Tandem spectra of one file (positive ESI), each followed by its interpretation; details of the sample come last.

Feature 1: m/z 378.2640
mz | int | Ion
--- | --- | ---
67.055 | 398 | C5H7+
79.054 | 338 | C6H7+
81.070 | 470 | C6H9+
91.054 | 209 | C7H7+
93.070 | 407 | C7H9+
95.086 | 999 | C7H11+
105.070 | 267 | C8H9+
107.086 | 212 | C8H11+
109.065 | 404 | C7H9O+
117.070 | 261 | C9H9+
119.086 | 277 | C9H11+
129.070 | 412 | C10H9+
131.085 | 325 | C10H11+
133.101 | 395 | C10H13+
137.060 | 307 | C8H9O2+
143.086 | 275 | C11H11+
145.101 | 221 | C11H13+
155.071 | 955 | C8H11O3+
157.101 | 274 | C12H13+
169.101 | 223 | C13H13+
171.117 | 578 | C13H15+
181.101 | 316 | C14H13+ loss of C8H23NO4
183.117 | 251 | C14H15+ loss of C8H21NO4
185.133 | 205 | C14H17+ loss of C8H19NO4
193.086 | 274 | C11H13O3+ loss of C11H23NO
195.117 | 245 | C15H15+ loss of C7H21NO4
251.180 | 511 | C19H23+ loss of C3H13NO4
297.184 | 340 | C20H25O2+ loss of C2H11NO2
Call: C22H36NO4+; most likely C22H32O4 as [M+NH4]+. No structure assigned. (p = 0.75). RT = 3.5 min.
Candidates for C22H32O4 [M+NH4]+, with the chance of each: Iloprost, CC#CCC(C)C(O)C=CC1C(O)CC2CC(=CCCCC(=O)O)CC21 (15%); something else (85%)

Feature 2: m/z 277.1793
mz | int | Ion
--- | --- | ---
81.070 | 113 | C6H9+ loss of C11H16O3
95.086 | 39 | 
109.065 | 60 | C7H9O+ loss of C10H16O2
111.044 | 132 | C6H7O2+ loss of C11H18O
121.101 | 32 | 
133.101 | 32 | 
135.117 | 40 | 
137.060 | 999 | C8H9O2+ loss of C9H16O
138.063 | 43 | 
147.117 | 48 | C11H15+ loss of C6H10O3
149.096 | 33 | 
151.076 | 30 | 
161.096 | 54 | C11H13O+ loss of C6H12O2
175.112 | 45 | C12H15O+ loss of C5H10O2
203.180 | 48 | C15H23+ loss of C2H2O3
231.174 | 67 | C16H23O+ loss of CH2O2
249.185 | 30 | 
277.180 | 61 | C17H25O3+ precursor
Call: Composition C17H25O3+; not identified further. (p = 1.00). RT = 3.5 min

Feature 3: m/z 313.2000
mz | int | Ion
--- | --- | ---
67.055 | 52 | C5H7+
69.070 | 48 | C5H9+
81.070 | 93 | C6H9+
93.070 | 41 | C7H9+
95.049 | 39 | 
95.086 | 59 | C7H11+
107.086 | 48 | C8H11+
109.065 | 38 | 
111.044 | 155 | C6H7O2+
119.086 | 41 | C9H11+ loss of C8H18O5
121.101 | 54 | C9H13+ loss of C8H16O5
131.086 | 38 | 
133.101 | 49 | C10H13+ loss of C7H16O5
135.080 | 39 | 
135.117 | 57 | C10H15+ loss of C7H14O5
137.060 | 999 | C8H9O2+ loss of C9H20O3
138.063 | 42 | 
147.117 | 68 | C11H15+ loss of C6H14O5
149.096 | 55 | C10H13O+ loss of C7H16O4
161.096 | 71 | C11H13O+ loss of C6H16O4
175.112 | 62 | 
203.180 | 88 | C15H23+ loss of C2H6O5
213.164 | 45 | C16H21+ loss of CH8O5
231.174 | 149 | C16H23O+ loss of CH6O4
249.185 | 140 | C16H25O2+ loss of CH2O2 + H2O
277.180 | 693 | C17H25O3+ loss of 2 H2O
278.183 | 70 | 
295.190 | 248 | C17H27O4+ loss of H2O
Call: C17H29O5+; most likely C17H28O5 as [M+H]+. No structure assigned. (p = 0.94). RT = 3.5 min.
Candidates for C17H28O5 [M+H]+, with the chance of each: 11-(2-hydroxy-3,4-dimethyl-5-oxofuran-2-yl)undecanoic acid, CC1=C(C)C(O)(CCCCCCCCCCC(=O)O)OC1=O (46%); something else (54%)

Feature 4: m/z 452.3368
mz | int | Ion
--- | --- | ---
71.049 | 135 | C4H7O+
71.086 | 66 | C5H11+
79.054 | 88 | C6H7+
81.070 | 166 | C6H9+
86.096 | 80 | C5H12N+
88.112 | 253 | C5H14N+
91.054 | 63 | C7H7+
93.070 | 93 | C7H9+
100.112 | 72 | C6H14N+
105.070 | 99 | C8H9+
107.086 | 110 | C8H11+
109.065 | 150 | C7H9O+
121.101 | 64 | C9H13+
131.086 | 116 | C10H11+
140.068 | 78 | 
140.107 | 157 | C8H14NO+
149.096 | 131 | C10H13O+
150.128 | 97 | C10H16N+
222.186 | 64 | C14H24NO+
278.211 | 339 | C17H28NO2+ loss of C9H18O3
296.222 | 999 | C17H30NO3+ loss of C9H16O2
297.224 | 116 | 
315.195 | 329 | 
374.305 | 68 | C24H40NO2+ loss of C2H6O3
402.300 | 85 | C25H40NO3+ loss of CH6O2
434.327 | 568 | C26H44NO4+ loss of H2O
435.329 | 84 | 
452.337 | 184 | C26H46NO5+ precursor
Call: C26H46NO5+; most likely C26H45NO5 as [M+H]+. No structure assigned. (p = 0.84). RT = 3.5 min

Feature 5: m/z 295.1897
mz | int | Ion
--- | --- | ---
81.070 | 83 | C6H9+
95.086 | 41 | C7H11+
109.065 | 35 | 
111.044 | 137 | C6H7O2+ loss of C11H20O2
121.101 | 32 | 
125.060 | 34 | 
135.117 | 43 | C10H15+ loss of C7H12O4
137.060 | 999 | C8H9O2+ loss of C9H18O2
138.063 | 37 | 
147.117 | 51 | C11H15+ loss of C6H12O4
149.096 | 36 | 
161.096 | 57 | C11H13O+ loss of C6H14O3
163.112 | 34 | 
175.112 | 50 | C12H15O+ loss of C5H12O3
203.180 | 83 | C15H23+ loss of C2H4O4
213.164 | 34 | 
231.175 | 114 | C16H23O+ loss of CH2O2 + H2O
249.185 | 102 | C16H25O2+ loss of CH2O2
277.180 | 322 | C17H25O3+ loss of H2O
295.190 | 121 | C17H27O4+ precursor
Call: Composition C17H27O4+; not identified further. (p = 0.99). RT = 3.5 min

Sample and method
Source given for the study: environmental samples
Acquired on: Q Exactive
Preparation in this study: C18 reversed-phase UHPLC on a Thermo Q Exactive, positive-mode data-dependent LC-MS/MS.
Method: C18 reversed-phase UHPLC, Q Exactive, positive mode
Dataset: EMP 500 Metabolomics
Keywords: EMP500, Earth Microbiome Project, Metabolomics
